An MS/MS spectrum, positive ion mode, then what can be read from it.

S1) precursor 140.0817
57.045	3
58.029	100	C2H4NO+ (loss of C4H6N2)
97.076	5	C5H9N2+ (loss of HNCO)
99.055	26	C4H7N2O+ (loss of C2H3N)
140.082	12	precursor
Call: Ion C6H10N3O+, likely [M+H]+ of C6H9N3O; structure open. Elutes at 3 s.
Chance of each structure for C6H9N3O [M+H]+: 2-methoxy-4,6-dimethyl-1,3,5-triazine, COc1nc(C)nc(C)n1 (23%); none of these (77%)

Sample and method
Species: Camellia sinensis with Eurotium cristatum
Study design: Solid-state fermentation of Fuzhuan brick tea with Eurotium cristatum was followed over several days under different temperatures and moisture contents. The design compares fermentation time, temperature and initial moisture, with blanks, media controls and QC runs.
Setting: 27 C fermentation temperature
Medium: 15% initial moisture
Time: day 3
Study: Chinese Hunan Fuzhuan brick tea project datasets
